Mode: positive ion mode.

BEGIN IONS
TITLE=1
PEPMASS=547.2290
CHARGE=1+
69.0342 33
85.0289 108 C4H5O2+
97.0287 50 C5H5O2+
106.0655 66 C7H8N+
127.0391 41 C6H7O3+
145.0496 27
182.0963 26
186.0912 25
194.0813 22
239.1169 31
265.1333 180 C17H17N2O+
284.1281 207 C17H18NO3+
293.1287 23
294.1113 51
296.1278 25
306.1125 50 C19H16NO3+
317.1292 40
318.1128 29
324.1224 55 C19H18NO4+
325.1544 104 C19H21N2O3+
335.1386 240 C20H19N2O3+
336.1223 30
338.1386 102 C20H20NO4+
339.1707 42 C20H23N2O3+
341.1856 38
349.1539 77 C21H21N2O3+
350.1384 152 C21H20NO4+
353.1499 108 C20H21N2O4+
367.1650 999 C21H23N2O4+
368.1493 58 C21H22NO5+
385.1755 947 C21H25N2O5+
427.1857 28
529.2161 59
547.2285 317 C27H35N2O10+ precursor
END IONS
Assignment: Ion C27H35N2O10+, likely [M+H]+ of C27H34N2O10; structure open. Observed at 4.0 min.

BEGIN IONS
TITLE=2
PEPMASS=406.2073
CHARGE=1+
71.0498 29 C4H7O+
85.0290 63 C4H5O2+
85.0653 538 C5H9O+
99.0808 22 C6H11O+
111.0442 39 C6H7O2+
119.0857 26
127.0393 26 C6H7O3+
131.0857 112 C10H11+
145.0496 29 C6H9O4+
145.1011 62 C11H13+
149.0961 125 C10H13O+
163.1120 73 C11H15O+
165.0910 23 C10H13O2+
167.1066 184 C10H15O2+
173.0964 21
191.1066 464 C12H15O2+
197.1169 22 C11H17O3+
209.1172 788 C12H17O3+
227.1277 999 C12H19O4+
END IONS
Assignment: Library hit: 12:4+3O fatty acyl hexoside; C18H28O9; [M+NH4]+; O=C(O)CC1CCC(=O)C1CC=CCCOC1OC(CO)C(O)C(O)C1O. Regioisomers cannot be ruled out by MS2. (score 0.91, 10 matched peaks). Observed at 3.9 min.

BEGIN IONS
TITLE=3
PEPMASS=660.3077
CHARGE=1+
69.0344 22
81.0703 62 C6H9+
85.0292 52 C4H5O2+
87.0450 25
95.0863 22
97.0288 75 C5H5O2+
115.0392 139 C5H7O3+
123.1170 252 C9H15+
127.0391 26
133.0496 116 C5H9O4+
141.1280 25
145.0500 55 C6H9O4+
151.1116 99 C10H15O+
169.1223 901 C10H17O2+
187.1328 999 C10H19O3+
331.1763 42 C16H27O7+
END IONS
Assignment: Ion C27H50NO17+, likely [M+NH4]+ of C27H46O17; structure open. Observed at 4.0 min.

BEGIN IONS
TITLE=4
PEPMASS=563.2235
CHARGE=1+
85.0292 141 C4H5O2+
127.0394 53 C6H7O3+
144.0809 73 C10H10N+
160.0762 117 C10H10NO+
163.0397 122 C9H7O3+
165.0549 242 C9H9O3+
167.0711 88 C9H11O3+
200.0954 92
201.1022 215 C12H13N2O+
202.1096 61
211.0861 261 C13H11N2O+
263.1189 167 C17H15N2O+
265.0983 244
281.0928 401 C16H13N2O3+
281.1291 199 C17H17N2O2+
282.1002 62
295.1095 52
297.1232 213 C17H17N2O3+
299.1036 86 C16H15N2O4+
313.1194 178 C17H17N2O4+
315.1360 113
333.1236 96
335.1398 84 C20H19N2O3+
349.1574 99
351.1345 146 C20H19N2O4+
363.1544 55 C18H23N2O6+
365.1491 238 C21H21N2O4+
367.1653 788 C21H23N2O4+
369.1451 172 C20H21N2O5+
383.1582 999 C18H25NO8+•
401.1706 688 C21H25N2O6+
463.6654 59
529.2180 875
529.2916 71
531.1990 83 C26H31N2O10+
545.2139 188 C27H33N2O10+
END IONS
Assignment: Ion C27H35N2O11+, likely [M+H]+ of C27H34N2O11; structure open. Observed at 3.8 min.

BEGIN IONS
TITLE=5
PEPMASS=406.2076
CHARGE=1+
71.0498 32 C4H7O+
85.0289 56 C4H5O2+
85.0653 496 C5H9O+
99.0809 26 C6H11O+
111.0443 43 C6H7O2+
119.0857 27
127.0391 25 C6H7O3+
131.0856 103 C10H11+
145.0495 33 C6H9O4+
145.1012 58 C11H13+
149.0961 119 C10H13O+
163.1117 73 C11H15O+
165.0911 28 C10H13O2+
167.1066 175 C10H15O2+
191.1066 437 C12H15O2+
209.1171 772 C12H17O3+
227.1276 999 C12H19O4+
END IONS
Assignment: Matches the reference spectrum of 12:4+3O fatty acyl hexoside. Formula C18H28O9, ion [M+NH4]+, structure O=C(O)CC1CCC(=O)C1CC=CCCOC1OC(CO)C(O)C(O)C1O. Stereochemistry is not determined. Class: Lipids and lipid-like molecules > Fatty Acyls. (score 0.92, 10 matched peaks). Observed at 3.9 min.

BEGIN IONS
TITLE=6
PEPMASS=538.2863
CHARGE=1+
69.0341 75 C4H5O+
83.0496 75 C5H7O+
83.0860 42 C6H11+
85.0289 73 C4H5O2+
85.0653 42 C5H9O+
87.0445 110 C4H7O2+
97.0288 120 C5H5O2+
97.0652 37
107.0859 55 C8H11+
109.0650 56 C7H9O+
109.1014 122 C8H13+
115.0392 291 C5H7O3+
115.0755 52 C6H11O2+
121.1014 87 C9H13+
123.1169 34
125.0962 32
133.0495 249 C5H9O4+
133.1012 186 C10H13+
135.0805 41 C9H11O+
145.0497 30
147.1168 59 C11H15+
149.1323 62 C11H17+
150.0762 31
151.1117 142 C10H15O+
153.0910 101 C9H13O2+
163.1480 62 C12H19+
165.1273 39
167.1431 148 C11H19O+
173.1324 205 C13H17+
175.1480 89 C13H19+
181.1220 43 C11H17O2+
191.1430 271 C13H19O+
209.1182 42 C12H17O3+
209.1534 999 C13H21O2+
227.1283 112 C12H19O4+
227.1636 183 C13H23O3+
END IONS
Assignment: Ion C24H44NO12+, likely [M+NH4]+ of C24H40O12; structure open. Observed at 3.8 min.

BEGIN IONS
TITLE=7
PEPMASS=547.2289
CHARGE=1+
69.0342 30
85.0290 103 C4H5O2+
87.0447 20
97.0288 41 C5H5O2+
106.0655 75 C7H8N+
127.0390 52 C6H7O3+
145.0496 37
160.0758 24
182.0961 27
186.0917 25
239.1167 22
265.1334 169 C17H17N2O+
284.1280 211 C17H18NO3+
293.1292 29
294.1122 47 C18H16NO3+
296.1275 26
306.1126 52 C19H16NO3+
317.1287 32
318.1124 32
324.1227 57 C19H18NO4+
325.1544 107 C19H21N2O3+
335.1387 259 C20H19N2O3+
336.1232 26
338.1385 116 C20H20NO4+
339.1691 32
341.1859 41 C20H25N2O3+
349.1545 80 C21H21N2O3+
350.1383 167 C21H20NO4+
353.1494 117 C20H21N2O4+
367.1651 999 C21H23N2O4+
368.1482 76
385.1756 854 C21H25N2O5+
427.1864 24
529.2177 64 C27H33N2O9+
530.2023 73 C27H32NO10+
547.2271 293 C27H35N2O10+ precursor
END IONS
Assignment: Ion C27H35N2O10+, likely [M+H]+ of C27H34N2O10; structure open. Observed at 4.0 min.

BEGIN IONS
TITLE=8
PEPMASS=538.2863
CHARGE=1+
69.0341 48 C4H5O+
73.0290 53 C3H5O2+
83.0498 49 C5H7O+
85.0289 125 C4H5O2+
85.0653 76 C5H9O+
87.0445 87 C4H7O2+
95.0495 51 C6H7O+
97.0286 86 C5H5O2+
99.0445 60 C5H7O2+
107.0860 57 C8H11+
109.0650 75 C7H9O+
109.1014 139 C8H13+
115.0392 159 C5H7O3+
115.0754 38
121.1011 76 C9H13+
123.1171 73 C9H15+
127.0392 63 C6H7O3+
133.0496 196 C5H9O4+
133.1011 155 C10H13+
135.0807 37
145.0491 85 C6H9O4+
147.1166 40
149.1323 52 C11H17+
151.1117 133 C10H15O+
153.0909 149 C9H13O2+
163.1481 62 C12H19+
167.1066 43 C10H15O2+
167.1432 119 C11H19O+
173.1323 142 C13H17+
175.1482 46 C13H19+
191.1069 64 C12H15O2+
191.1431 254 C13H19O+
209.1206 110 C15H15N+•
209.1534 999 C13H21O2+
227.1282 268 C12H19O4+
227.1635 245 C13H23O3+
END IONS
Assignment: Ion C24H44NO12+, likely [M+NH4]+ of C24H40O12; structure open. Observed at 3.8 min.

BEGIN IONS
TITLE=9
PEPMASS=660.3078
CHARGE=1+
69.0341 23
81.0705 48 C6H9+
85.0289 36
87.0446 31
97.0288 53 C5H5O2+
115.0392 119 C5H7O3+
123.1170 197 C9H15+
133.0496 114 C5H9O4+
145.0495 40 C6H9O4+
151.1117 85 C10H15O+
169.1223 765 C10H17O2+
187.1328 999 C10H19O3+
END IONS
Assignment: Ion C27H50NO17+, likely [M+NH4]+ of C27H46O17; structure open. Observed at 4.0 min.

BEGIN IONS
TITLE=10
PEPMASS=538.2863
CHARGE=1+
69.0341 66 C4H5O+
83.0496 54 C5H7O+
83.0860 31
85.0289 66 C4H5O2+
85.0653 30
87.0445 106 C4H7O2+
95.0495 29
97.0288 125 C5H5O2+
97.0651 38
107.0860 54 C8H11+
109.0652 60 C7H9O+
109.1015 174 C8H13+
115.0392 269 C5H7O3+
115.0755 40 C6H11O2+
121.1014 78 C9H13+
123.1173 34
125.0962 37
133.0495 233 C5H9O4+
133.1012 168 C10H13+
139.1115 32
145.0494 29
147.1168 53 C11H15+
149.1326 62 C11H17+
150.0761 38
151.1118 123 C10H15O+
153.0910 107 C9H13O2+
163.1481 67 C12H19+
167.1429 151 C11H19O+
169.1226 28
173.1325 235 C13H17+
175.1477 66 C13H19+
181.1221 48 C11H17O2+
191.1430 249 C13H19O+
209.1535 999 C13H21O2+
227.1276 29
227.1638 172 C13H23O3+
END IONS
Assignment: Ion C24H44NO12+, likely [M+NH4]+ of C24H40O12; structure open. Observed at 3.8 min.

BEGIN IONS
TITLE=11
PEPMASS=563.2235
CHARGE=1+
75.9625 38
85.0292 66 C4H5O2+
176.0704 275 C10H10NO2+
203.0811 100 C11H11N2O2+
212.9519 36
240.0841 42
281.0920 133 C16H13N2O3+
281.1273 56
299.1031 216 C16H15N2O4+
313.1172 114
331.1338 46
351.1328 200
369.1429 281 C17H23NO8+•
383.1559 644 C15H27O11+
383.1979 245 C22H27N2O4+
401.1685 999 C18H27NO9+•
425.0952 39
512.5539 42
545.2116 48
END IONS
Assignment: Ion C27H35N2O11+, likely [M+H]+ of C27H34N2O11; structure open. Class: Prenol lipids. Observed at 4.0 min.

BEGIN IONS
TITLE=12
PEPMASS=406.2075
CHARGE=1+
71.0498 25 C4H7O+
85.0290 38 C4H5O2+
85.0653 358 C5H9O+
111.0443 34 C6H7O2+
131.0856 77 C10H11+
145.0496 30 C6H9O4+
145.1012 45 C11H13+
149.0962 85 C10H13O+
163.1117 54 C11H15O+
167.1066 122 C10H15O2+
191.1066 380 C12H15O2+
209.1172 661 C12H17O3+
209.1519 26
227.1277 999 C12H19O4+
END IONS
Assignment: [M+NH4]+ of 12:4+3O fatty acyl hexoside (C18H28O9); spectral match. O=C(O)CC1CCC(=O)C1CC=CCCOC1OC(CO)C(O)C(O)C1O Regioisomers cannot be ruled out by MS2. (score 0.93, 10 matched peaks). Observed at 3.8 min.

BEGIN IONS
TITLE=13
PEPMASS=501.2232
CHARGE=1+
122.0969 8 C8H12N+
163.0391 11 C9H7O3+
216.9614 7
337.7686 9
381.0689 7
381.1838 12
398.1593 14 C22H24NO6+
411.1913 102 C23H27N2O5+
441.2026 158 C24H29N2O6+
465.2025 13 C26H29N2O6+
483.2131 44 C26H31N2O7+
501.2231 999 C26H33N2O8+ precursor
END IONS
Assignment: Ion C26H33N2O8+, likely [M+H]+ of C26H32N2O8; structure open. Observed at 3.7 min.

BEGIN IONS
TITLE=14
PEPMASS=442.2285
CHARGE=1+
61.0292 25
69.0342 41 C4H5O+
71.0498 55 C4H7O+
83.0861 73 C6H11+
85.0289 995 C4H5O2+
91.0395 95 C3H7O3+
97.0288 198 C5H5O2+
99.0446 21
101.0965 27
109.0286 55 C6H5O2+
127.0390 397 C6H7O3+
129.0912 21
139.0754 34
141.0910 28
145.0495 999 C6H9O4+
163.0601 315 C6H11O5+
209.1171 40
227.1270 43 C12H19O4+
245.1378 28
263.1482 38
END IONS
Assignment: Ion C18H36NO11+, likely [M+NH4]+ of C18H32O11; structure open. Class: Fatty Acyls. Observed at 3.9 min.

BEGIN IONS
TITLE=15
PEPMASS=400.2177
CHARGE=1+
55.0187 26
57.0343 58 C3H5O+
61.0291 91 C2H5O2+
69.0341 106 C4H5O+
73.0290 573 C3H5O2+
85.0289 749 C4H5O2+
87.0446 22
91.0395 65 C3H7O3+
97.0288 429 C5H5O2+
99.0443 28
103.0393 28
109.0285 44 C6H5O2+
115.0392 351 C5H7O3+
127.0390 409 C6H7O3+
133.0495 572 C5H9O4+
145.0495 999 C6H9O4+
150.0762 57 C5H12NO4+
163.0601 399 C6H11O5+
193.0497 22
199.0612 22
223.0599 90
241.0709 100
251.1491 51 C11H23O6+
259.0809 88
277.0920 27
295.1017 48
END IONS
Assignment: Ion C16H34NO10+, likely [M+NH4]+ of C16H30O10; structure open. Class: Fatty Acyls. Observed at 3.9 min.
Ranked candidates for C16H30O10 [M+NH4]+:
  CC(C)CCOC1OC(COC2OCC(O)C(O)C2O)C(O)C(O)C1O: 0.10
  CCCCCOC1OC(COC2OCC(O)C(O)C2O)C(O)C(O)C1O (in silico): 0.08
  not listed: 0.82

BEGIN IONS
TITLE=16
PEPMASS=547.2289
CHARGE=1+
85.0285 32 C4H5O2+
97.0286 16
124.0390 28 C6H6NO2+
127.0385 16
139.0385 24 C7H7O3+
145.0485 15
151.0386 16
160.0756 334 C10H10NO+
163.0385 25 C9H7O3+
165.0546 249 C9H9O3+
177.1019 45 C10H13N2O+
183.0641 18
187.0863 45 C11H11N2O+
201.1015 15
203.1177 126 C12H15N2O+
265.0996 22
265.1333 517 C17H17N2O+
267.1121 54 C16H15N2O2+
269.1277 24 C16H17N2O2+
283.0769 15
283.1076 282 C16H15N2O3+
283.1389 19
285.1242 76 C16H17N2O3+
297.1236 207 C17H17N2O3+
315.1330 51
323.1364 20
335.1387 225 C20H19N2O3+
339.1689 15
349.1535 16
353.1079 14
353.1490 242 C20H21N2O4+
367.1650 576 C21H23N2O4+
385.1754 606 C21H25N2O5+
529.2207 49
530.1997 28
547.2262 999 C27H35N2O10+ precursor
END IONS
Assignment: Ion C27H35N2O10+, likely [M+H]+ of C27H34N2O10; structure open. Observed at 3.8 min.

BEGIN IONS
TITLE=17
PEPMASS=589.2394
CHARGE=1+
69.0341 15
85.0291 41 C4H5O2+
124.0758 43 C7H10NO+
146.0602 22
148.0755 17
160.0755 86 C10H10NO+
166.0863 88 C9H12NO2+
180.1019 26
188.0708 29
192.1020 19
200.0695 37
208.0976 41 C11H14NO3+
212.0708 29
220.0966 18
238.1072 111 C12H16NO4+
280.1176 101 C14H18NO5+
293.1276 65
307.1436 48 C19H19N2O2+
308.1279 28
322.1448 20
325.1553 41 C19H21N2O3+
335.1389 107 C20H19N2O3+
336.1439 23
349.1551 16
353.1491 59 C20H21N2O4+
365.1476 36
367.1651 372 C21H23N2O4+
383.1596 31 C21H23N2O5+
385.1758 207 C21H25N2O5+
395.1593 29
409.1768 57 C23H25N2O5+
427.1863 746 C23H27N2O6+
529.2179 48 C27H33N2O9+
547.2300 25
571.2274 48 C29H35N2O10+
589.2390 999 C29H37N2O11+ precursor
END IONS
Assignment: Ion C29H37N2O11+, likely [M+H]+ of C29H36N2O11; structure open. Observed at 3.9 min.

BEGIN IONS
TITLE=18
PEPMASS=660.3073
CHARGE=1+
73.0292 35
81.0703 51 C6H9+
85.0290 76 C4H5O2+
97.0289 66 C5H5O2+
115.0390 45 C5H7O3+
123.1169 173 C9H15+
127.0391 45 C6H7O3+
133.0492 67 C5H9O4+
145.0495 102 C6H9O4+
151.1116 86 C10H15O+
163.0604 35
169.1222 846 C10H17O2+
187.1328 999 C10H19O3+
241.0714 24
259.0820 36
295.1030 24
331.1752 20
END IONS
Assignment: Ion C27H50NO17+, likely [M+NH4]+ of C27H46O17; structure open. Observed at 3.9 min.

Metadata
Sample origin: Phyla scaberrima
Mass spectrometer: Orbitrap Fusion
Study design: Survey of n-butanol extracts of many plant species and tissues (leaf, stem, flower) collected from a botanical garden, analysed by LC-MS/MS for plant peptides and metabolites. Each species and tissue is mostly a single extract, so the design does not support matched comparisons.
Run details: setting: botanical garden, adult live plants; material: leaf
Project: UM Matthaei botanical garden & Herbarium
